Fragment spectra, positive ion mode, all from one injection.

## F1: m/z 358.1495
141.0472 [202]
175.0755 [203] C11H11O2+
189.0911 [206] C12H13O2+
217.0854 [248]
231.1017 [304] C14H15O3+
233.1170 [181] C14H17O3+
235.0946 [184]
249.1115 [217]
259.0964 [249] C15H15O4+ (loss of CH9NO4)
263.0920 [173] C14H15O5+ (loss of C2H9NO3)
277.1074 [492] C15H17O5+ (loss of CH7NO3)
287.0915 [191] C16H15O5+ (loss of H9NO3)
295.0819 [210] C14H15O7+ (loss of C2H9NO)
295.1182 [379] C15H19O6+ (loss of CH5NO2)
305.1022 [569] C16H17O6+ (loss of 2 H2O + NH3)
305.1385 [178]
323.0759 [196]
323.1133 [999] C16H19O7+ (loss of H2O + NH3)
323.1497 [226]
340.0882 [220]
341.1246 [720] C16H21O8+ (loss of NH3)
358.1482 [398] precursor
Ion C16H24NO8+, likely [M+NH4]+ of C16H20O8; structure open. (p = 0.95). RT 3.0 min.

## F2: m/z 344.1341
86.0971 [94]
89.0602 [999] C4H9O2+
133.0861 [706] C6H13O3+
177.1123 [149] C8H17O4+
189.0909 [67] C12H13O2+
217.0865 [80] C13H13O3+
235.0967 [70] C13H15O4+
245.0804 [71]
245.1180 [64]
263.0901 [145]
263.1277 [75]
281.1020 [166] C14H17O6+ (loss of CH5NO2)
291.0864 [116] C15H15O6+ (loss of 2 H2O + NH3)
291.1227 [138]
308.1131 [90] C15H18NO6+ (loss of 2 H2O)
309.0972 [263] C15H17O7+ (loss of H2O + NH3)
309.1339 [152]
326.1216 [88]
327.1086 [194] C15H19O8+ (loss of NH3)
327.1438 [79]
327.2010 [357]
344.1329 [293] precursor
Ion C15H22NO8+, likely [M+NH4]+ of C15H18O8; structure open. (p = 0.98). RT 3.0 min.

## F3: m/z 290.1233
84.0450 [59] C4H6NO+
96.0448 [81] C5H6NO+
98.0605 [112] C5H8NO+
109.0288 [36]
126.0551 [189] C6H8NO2+
138.0549 [999] C7H8NO2+
144.0655 [177] C6H10NO3+
168.0656 [130] C8H10NO3+
173.1287 [51]
186.0759 [103] C8H12NO4+
198.1122 [47] C10H16NO3+ (loss of C2H4O4)
201.1237 [32]
255.0859 [32]
Ion formula C12H20NO7+; adduct and structure open. (p = 1.00). RT 2.6 min.

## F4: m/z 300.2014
89.0602 [999] C4H9O2+ (piece *CCOCCO)
133.0860 [581] C6H13O3+ (piece *CCOCCOCCO)
177.1121 [155]
195.1230 [31]
239.1487 [40] C10H23O6+ (piece *OCCOCCOCCOCCOCCO)
283.1750 [414] C12H27O7+ (loss of NH3)
[M+NH4]+ of C12H26O7: Hexaethylene glycol, OCCOCCOCCOCCOCCOCCO. (p = 0.95). RT 2.9 min.
Possible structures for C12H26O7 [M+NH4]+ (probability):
- 95% Hexaethylene glycol, OCCOCCOCCOCCOCCOCCO
- 5% not listed

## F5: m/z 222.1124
105.0703 [33]
147.0678 [151] C9H9NO+•
148.0756 [50] C9H10NO+ (loss of C3H6O2)
161.0835 [135] C10H11NO+•
176.1070 [720] C11H14NO+ (loss of CH2O2)
190.0859 [32]
204.1019 [999] C12H14NO2+ (loss of H2O)
222.1125 [975] precursor
Ion C12H16NO3+, likely [M+H]+ of C12H15NO3; structure open. (p = 0.92). RT 2.5 min.

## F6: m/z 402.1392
85.0291 [317] C4H5O2+
99.0446 [531] C5H7O2+
127.0392 [771] C6H7O3+
144.0654 [252]
145.0498 [261] C6H9O4+
159.0651 [442] C7H11O4+
161.0928 [281]
177.0761 [999] C7H13O5+
231.1006 [274]
275.0915 [388] C15H15O5+
293.1025 [298] C15H17O6+
303.0860 [371]
303.1228 [364]
321.0968 [726] C16H17O7+ (loss of CH7NO3)
321.1329 [323]
331.1169 [299]
339.1078 [498] C16H19O8+ (loss of CH5NO2)
349.0916 [644]
349.1287 [557]
367.1020 [940]
367.1393 [521]
385.1070 [513]
Ion formula C17H24NO10+; adduct and structure open. (p = 0.97). RT 2.8 min.

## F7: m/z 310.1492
81.0341 [245] C5H5O+
85.0289 [109] C4H5O2+
88.0398 [81]
95.0495 [61] C6H7O+
97.0288 [856] C5H5O2+
99.0444 [139] C5H7O2+
103.0393 [103] C4H7O3+
109.0287 [459] C6H5O2+
111.0443 [248] C6H7O2+
113.0600 [198] C6H9O2+
117.0548 [240] C5H9O3+
124.1123 [85]
127.0391 [999] C6H7O3+
141.0546 [476] C7H9O3+
155.0703 [131] C8H11O3+
159.0652 [186] C7H11O4+
169.0496 [159] C8H9O4+
173.0808 [60] C8H13O4+
201.0757 [604] C9H13O5+
229.0696 [65]
233.1020 [531] C10H17O6+ (loss of C2H7NO2)
292.1183 [88]
Ion C12H24NO8+, likely [M+NH4]+ of C12H20O8; structure open. (p = 0.93). RT 2.9 min.

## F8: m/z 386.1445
85.0289 [419] C4H5O2+
87.0445 [225] C4H7O2+
97.0287 [330] C5H5O2+
99.0444 [423] C5H7O2+
101.0601 [255] C5H9O2+
111.0443 [420] C6H7O2+
127.0392 [411] C6H7O3+
129.0184 [933] C5H5O4+
139.0391 [347] C7H7O3+
155.0340 [464] C7H7O4+
169.0495 [516] C8H9O4+
259.0963 [341] C15H15O4+
287.0906 [290]
305.1023 [563] C16H17O6+ (loss of CH7NO3)
305.1386 [263]
323.1132 [432] C16H19O7+ (loss of CH5NO2)
333.0967 [541]
333.1339 [383]
351.1079 [999] C17H19O8+ (loss of H2O + NH3)
351.1451 [359]
368.1324 [229]
369.1153 [639]
Ion C17H24NO9+, likely [M+NH4]+ of C17H20O9; structure open. (p = 0.95). RT 3.0 min.

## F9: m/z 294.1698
95.0495 [14] C6H7O+
96.0813 [24] C6H10N+
111.0444 [15] C6H7O2+
113.0601 [12] C6H9O2+
127.0392 [12] C6H7O3+
153.0546 [12] C8H9O3+
159.0652 [13] C7H11O4+
161.0960 [13] C11H13O+
220.1327 [17]
221.1174 [14] C13H17O3+ (loss of C3H7NO)
230.0986 [12]
230.1540 [28] C15H20NO+ (loss of CH2O2 + H2O)
248.1263 [14]
248.1660 [21] C15H22NO2+ (loss of CH2O2)
262.1070 [13]
262.1290 [19]
276.0874 [22]
276.1245 [30]
276.1600 [49] C16H22NO3+ (loss of H2O)
276.1960 [12]
277.1198 [22]
294.1704 [999] precursor
Ion formula C16H24NO4+; adduct and structure open. (p = 0.95). RT 2.8 min.

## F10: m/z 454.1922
84.0450 [256] C4H6NO+
85.0289 [39]
96.0449 [91] C5H6NO+
97.0290 [43] C5H5O2+
98.0605 [70] C5H8NO+
99.0445 [116] C5H7O2+
111.0443 [50] C6H7O2+
126.0552 [999] C6H8NO2+
127.0392 [301] C6H7O3+
138.0550 [589] C7H8NO2+
141.0545 [39]
144.0656 [387] C6H10NO3+
155.0340 [81] C7H7O4+
159.0652 [47] C7H11O4+
168.0655 [184] C8H10NO3+
169.0496 [71] C8H9O4+
186.0761 [484] C8H12NO4+
187.0602 [228] C8H11O5+
204.0867 [831] C8H14NO5+
236.1128 [177] C9H18NO6+
419.1436 [39]
454.1940 [108] precursor
Ion C18H32NO12+, likely [M+H]+ of C18H31NO12; structure open. (p = 0.99). RT 2.8 min.

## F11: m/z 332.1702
80.0501 [408] C5H6N+
83.0497 [181] C5H7O+
86.0970 [237] C5H12N+
97.0652 [309] C6H9O+
98.0605 [999] C5H8NO+
101.0601 [154] C5H9O2+
111.0444 [178] C6H7O2+
128.0707 [98] C6H10NO2+
129.0548 [110] C6H9O3+
134.0815 [108] C5H12NO3+
143.0704 [248] C7H11O3+
157.0861 [98] C8H13O3+
158.0812 [228] C7H12NO3+
171.1494 [160]
175.0969 [264] C8H15O4+
251.0915 [215] C13H15O5+ (loss of C2H11NO2)
269.1017 [180]
279.0865 [155]
279.1230 [105] C15H19O5+ (loss of 2 H2O + NH3)
297.0972 [325]
297.1328 [113]
315.1065 [148]
Ion formula C15H26NO7+; adduct and structure open. (p = 0.97). RT 2.7 min.

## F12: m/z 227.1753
79.0549 [42] C6H7+
83.0860 [40]
84.0815 [57] C5H10N+
93.0703 [57] C7H9+
95.0495 [41] C6H7O+
100.1125 [999] C6H14N+
107.0858 [39]
121.0649 [70] C8H9O+
123.0806 [49] C8H11O+
124.0760 [39]
135.0810 [51] C9H11O+ (loss of C3H12N2O)
139.0751 [53] C8H11O2+ (loss of C4H12N2)
149.0598 [75]
163.0752 [76]
167.0701 [123]
181.0853 [64]
182.1177 [75] C10H16NO2+ (loss of C2H7N)
195.0630 [50]
209.0804 [69]
209.1648 [296] C12H21N2O+ (loss of H2O)
210.1121 [65]
227.1770 [520] precursor
Ion formula C12H23N2O2+; adduct and structure open. (p = 0.94). RT 2.9 min.

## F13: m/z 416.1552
85.0291 [230] C4H5O2+
99.0446 [273] C5H7O2+
111.0445 [273] C6H7O2+
127.0395 [366] C6H7O3+
141.0548 [263] C7H9O3+
155.0340 [420] C7H7O4+
159.0655 [284] C7H11O4+
257.0805 [227]
271.0971 [265] C16H15O4+
289.1076 [249] C16H17O5+
317.1018 [462]
317.1391 [371]
321.0966 [280]
335.1124 [602]
345.0967 [326]
353.1232 [453] C17H21O8+ (loss of CH5NO2)
363.1075 [755] C18H19O8+ (loss of 2 H2O + NH3)
363.1447 [256]
381.1183 [999] C18H21O9+ (loss of H2O + NH3)
381.1561 [293]
399.1310 [461]
416.1524 [332] precursor
Ion C18H26NO10+, likely [M+NH4]+ of C18H22O10; structure open. (p = 0.91). RT 2.8 min.

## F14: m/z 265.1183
86.0969 [41] C5H12N+
120.0810 [59] C8H10N+
188.0921 [39] C8H14NO4+ (loss of C5H3N)
201.1039 [23]
203.1183 [45] C12H15N2O+ (loss of CH2O3)
205.0997 [28]
219.1144 [61] C12H15N2O2+ (loss of CH2O2)
219.1491 [40]
220.0972 [23]
220.1333 [33]
221.1287 [65] C12H17N2O2+ (loss of CO2)
229.0973 [446] C13H13N2O2+ (loss of 2 H2O)
233.0924 [52] C12H13N2O3+ (loss of CH4O)
233.1291 [35]
237.1238 [27]
247.1078 [706] C13H15N2O3+ (loss of H2O)
247.1443 [199]
248.0913 [52]
248.1266 [23]
265.1187 [999] precursor
Ion formula C13H17N2O4+; adduct and structure open. (p = 1.00). RT 2.8 min.

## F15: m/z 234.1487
83.0497 [49] C5H7O+
84.0449 [35] C4H6NO+
86.0607 [43] C4H8NO+
99.0446 [23] C5H7O2+
101.0601 [30] C5H9O2+
110.0604 [170] C6H8NO+
111.0443 [64] C6H7O2+
113.0600 [29] C6H9O2+
114.0552 [74] C5H8NO2+
116.0709 [48] C5H10NO2+
125.0598 [24] C7H9O2+
126.0551 [26] C6H8NO2+
128.0707 [162] C6H10NO2+
142.0864 [28] C7H12NO2+ (loss of C7H8)
143.0701 [30]
152.0706 [88] C8H10NO2+ (loss of C6H10)
160.0969 [47]
170.0813 [47]
184.0971 [23]
202.1072 [165]
216.1017 [17]
234.1487 [999] precursor
Ion formula C14H20NO2+; adduct and structure open. (p = 0.99). RT 2.5 min.

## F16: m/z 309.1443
84.0813 [99] C5H10N+
124.0760 [60] C7H10NO+
136.0758 [42] C8H10NO+
220.0968 [34] C12H14NO3+ (loss of C3H7NO2)
231.1129 [35] C13H15N2O2+ (loss of C2H6O3)
246.1125 [65] C14H16NO3+ (loss of CH5NO2)
247.1445 [56] C14H19N2O2+ (loss of CH2O3)
249.1242 [76] C13H17N2O3+ (loss of C2H4O2)
259.1078 [46] C14H15N2O3+ (loss of CH6O2)
263.1030 [36] C13H15N2O4+ (loss of C2H6O)
263.1390 [77] C14H19N2O3+ (loss of CH2O2)
264.1233 [37] C14H18NO4+ (loss of CH3NO)
265.1546 [44] C14H21N2O3+ (loss of CO2)
273.1225 [70]
274.1077 [39] C15H16NO4+ (loss of H2O + NH3)
277.0822 [40]
277.1185 [110] C14H17N2O4+ (loss of CH4O)
277.1520 [35]
291.0974 [109]
291.1340 [314] C15H19N2O4+ (loss of H2O)
292.1193 [88] C15H18NO5+ (loss of NH3)
309.1452 [999] precursor
Ion formula C15H21N2O5+; adduct and structure open. (p = 0.99). RT 2.7 min.

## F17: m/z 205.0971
75.0447 [32]
85.0290 [37]
95.0496 [58]
99.0445 [55]
113.0602 [34]
118.0654 [123] C8H8N+ (loss of C3H5NO2)
127.0391 [41]
127.0754 [51]
132.0808 [45] C9H10N+ (loss of C2H3NO2)
144.0809 [136] C10H10N+ (loss of CH3NO2)
146.0601 [776] C9H8NO+ (loss of C2H5NO)
155.0700 [33]
159.0917 [77] C10H11N2+ (loss of CH2O2)
170.0604 [41] C11H8NO+ (loss of H2O + NH3)
188.0707 [999] C11H10NO2+ (loss of NH3)
205.0977 [320] precursor
Level 3: C11H12N2O2 | [M+H]+ | Tryptophan or isomer | [nH]1cc(CC(N)C(=O)O)c2ccccc12 Alternative with the same formula: O=C(O)CNCc1c[nH]c2ccccc12. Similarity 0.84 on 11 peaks. RT 2.6 min.

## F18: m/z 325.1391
87.0447 [87] C4H7O2+
99.0445 [70] C5H7O2+
124.0759 [94] C7H10NO+
136.0756 [95] C8H10NO+
207.0773 [68] C10H11N2O3+
218.1176 [65] C13H16NO2+
247.1074 [72]
261.1222 [90]
262.1068 [105]
265.1190 [110] C13H17N2O4+ (loss of C2H4O2)
275.1033 [78] C14H15N2O4+ (loss of CH6O2)
279.1335 [120]
280.1178 [100] C14H18NO5+ (loss of CH3NO)
289.1184 [120] C15H17N2O4+ (loss of 2 H2O)
290.1022 [78] C15H16NO5+ (loss of H2O + NH3)
293.1136 [216] C14H17N2O5+ (loss of CH4O)
293.1513 [76]
307.0916 [76]
307.1292 [472] C15H19N2O5+ (loss of H2O)
307.1665 [96]
308.1144 [198] C15H18NO6+ (loss of NH3)
325.1400 [999] precursor
Ion formula C15H21N2O6+; adduct and structure open. (p = 0.99). RT 2.6 min.

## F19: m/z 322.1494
83.0496 [95] C5H7O+
84.0449 [120] C4H6NO+
98.0606 [210] C5H8NO+
110.0605 [100] C6H8NO+
124.0759 [210] C7H10NO+
126.0551 [276] C6H8NO2+
135.0441 [478] C8H7O2+
136.0394 [142] C7H6NO2+
138.0548 [115] C7H8NO2+
153.0546 [93] C8H9O3+
156.1019 [999] C8H14NO2+
168.0654 [167] C8H10NO3+
194.0809 [114] C10H12NO3+
195.0652 [336] C10H11O4+
230.1016 [150]
248.1123 [156]
272.1129 [198] C12H18NO6+ (loss of CH6O2)
272.1493 [468]
290.1225 [148]
290.1590 [113]
304.1217 [104]
305.1129 [98]
Ion C13H24NO8+, likely [M+H]+ of C13H23NO8; structure open. (p = 0.91). RT 2.5 min.

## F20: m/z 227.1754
79.0548 [33] C6H7+
84.0813 [11] C5H10N+
93.0701 [11] C7H9+
95.0496 [10] C6H7O+
96.0812 [227] C6H10N+
97.0651 [11] C6H9O+
107.0859 [10] C8H11+
110.0605 [10] C6H8NO+
113.1076 [36] C6H13N2+
114.0916 [162] C6H12NO+
115.0754 [10] C6H11O2+
121.0651 [11] C8H9O+
124.0757 [19] C7H10NO+
138.0913 [10] C8H12NO+ (loss of C4H11NO)
139.0391 [11]
149.0596 [12]
163.0752 [11]
167.0697 [17]
181.0848 [14]
209.1293 [12]
209.1647 [220] C12H21N2O+ (loss of H2O)
227.1751 [999] precursor
Ion formula C12H23N2O2+; adduct and structure open. (p = 1.00). RT 2.5 min.

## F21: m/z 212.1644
84.0813 [65] C5H10N+
85.0290 [28] C4H5O2+
110.0605 [15] C6H8NO+
124.0759 [42] C7H10NO+ (loss of C5H12O)
137.0961 [16] C9H13O+ (loss of C3H9NO)
138.0552 [16]
138.0915 [29] C8H12NO+ (loss of C4H10O)
138.1277 [363] C9H16N+ (loss of C3H6O2)
145.0493 [15]
152.0706 [43]
152.1069 [33] C9H14NO+ (loss of C3H8O)
152.1434 [27] C10H18N+ (loss of C2H4O2)
162.0549 [16]
166.0855 [25]
170.0809 [13]
180.0667 [27]
180.1019 [258]
180.1377 [50]
194.0807 [36]
194.1156 [25]
194.1527 [16]
212.1642 [999] precursor
Ion formula C12H22NO2+; adduct and structure open. (p = 1.00). RT 3.0 min.

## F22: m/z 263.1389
79.0219 [60]
93.0704 [21] C7H9+
107.0859 [18] C8H11+
111.0443 [17] C6H7O2+
115.0391 [19] C5H7O3+
127.0393 [15] C6H7O3+
139.0391 [17] C7H7O3+
144.0808 [15] C10H10N+
158.0965 [34] C11H12N+
174.0911 [17] C11H12NO+ (loss of C3H7NO2)
189.1035 [21] C11H13N2O+ (loss of C3H6O2)
203.1189 [49] C12H15N2O+ (loss of C2H4O2)
213.1024 [50] C13H13N2O+ (loss of CH6O2)
216.1039 [27]
217.0976 [15] C12H13N2O2+ (loss of C2H6O)
217.1349 [35] C13H17N2O+ (loss of CH2O2)
227.0815 [39]
231.1128 [236] C13H15N2O2+ (loss of CH4O)
245.0922 [81]
245.1286 [187] C14H17N2O2+ (loss of H2O)
246.1126 [15] C14H16NO3+ (loss of NH3)
263.1396 [999] precursor
Ion formula C14H19N2O3+; adduct and structure open. (p = 1.00). RT 2.7 min.

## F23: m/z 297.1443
103.0393 [104] C4H7O3+
124.0759 [86] C7H10NO+
136.0758 [166] C8H10NO+
179.0702 [144] C10H11O3+
190.1229 [78] C12H16NO+
192.1019 [89] C11H14NO2+
196.0967 [255] C10H14NO3+
198.0487 [88]
216.0583 [169]
220.0968 [76] C12H14NO3+ (loss of C2H7NO2)
230.0740 [77]
234.1125 [128] C13H16NO3+ (loss of CH5NO2)
237.1239 [133] C12H17N2O3+ (loss of C2H4O2)
251.1395 [88] C13H19N2O3+ (loss of CH2O2)
252.1218 [130]
262.1078 [104] C14H16NO4+ (loss of H2O + NH3)
265.1183 [189] C13H17N2O4+ (loss of CH4O)
265.1554 [80]
279.0974 [79]
279.1342 [307] C14H19N2O4+ (loss of H2O)
280.1165 [284]
297.1452 [999] precursor
Ion formula C14H21N2O5+; adduct and structure open. (p = 0.98). RT 3.0 min.

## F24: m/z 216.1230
75.0448 [267] C3H7O2+
82.0657 [145] C5H8N+
83.0498 [160] C5H7O+
84.0450 [168] C4H6NO+
97.0653 [427] C6H9O+
98.0604 [306] C5H8NO+
100.0762 [249] C5H10NO+
110.0604 [493] C6H8NO+
112.0760 [133] C6H10NO+
113.0599 [159] C6H9O2+
124.0759 [666] C7H10NO+ (loss of C3H8O3)
125.0599 [765] C7H9O2+ (loss of C3H9NO2)
138.0912 [144] C8H12NO+ (loss of C2H6O3)
139.0755 [286] C8H11O2+ (loss of C2H7NO2)
142.0863 [999] C7H12NO2+ (loss of C3H6O2)
156.0656 [207] C7H10NO3+ (loss of C3H8O)
156.1019 [631] C8H14NO2+ (loss of C2H4O2)
157.0859 [432] C8H13O3+ (loss of C2H5NO)
166.0861 [143] C9H12NO2+ (loss of CH6O2)
184.0968 [446] C9H14NO3+ (loss of CH4O)
198.1125 [193] C10H16NO3+ (loss of H2O)
216.1223 [569] precursor
Ion formula C10H18NO4+; adduct and structure open. (p = 1.00). RT 2.5 min.

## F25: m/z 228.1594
91.0547 [34] C7H7+
93.0704 [40] C7H9+
94.0657 [29] C6H8N+
102.0554 [25] C4H8NO2+
105.0703 [46] C8H9+
119.0858 [158] C9H11+
133.1013 [138] C10H13+ (loss of C2H9NO3)
136.0758 [34]
136.1121 [324] C9H14N+ (loss of C3H8O3)
154.0866 [35] C8H12NO2+ (loss of C4H10O)
154.1227 [247] C9H16NO+ (loss of C3H6O2)
156.1020 [48] C8H14NO2+ (loss of C4H8O)
168.0652 [42]
168.1019 [37] C9H14NO2+ (loss of C3H8O)
178.1227 [41] C11H16NO+ (loss of CH6O2)
196.0598 [30]
196.0964 [29]
210.0762 [40]
210.1131 [62]
210.1487 [218] C12H20NO2+ (loss of H2O)
210.1841 [53]
228.1593 [999] precursor
Ion C12H22NO3+, likely [M+H]+ of C12H21NO3; structure open. (p = 0.95). RT 3.0 min.

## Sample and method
Source given for the study: environmental samples
Acquired on: Q Exactive
Setting: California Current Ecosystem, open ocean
Extract: solid-phase extraction, PPL cartridge
Material: seawater dissolved organic matter
Study: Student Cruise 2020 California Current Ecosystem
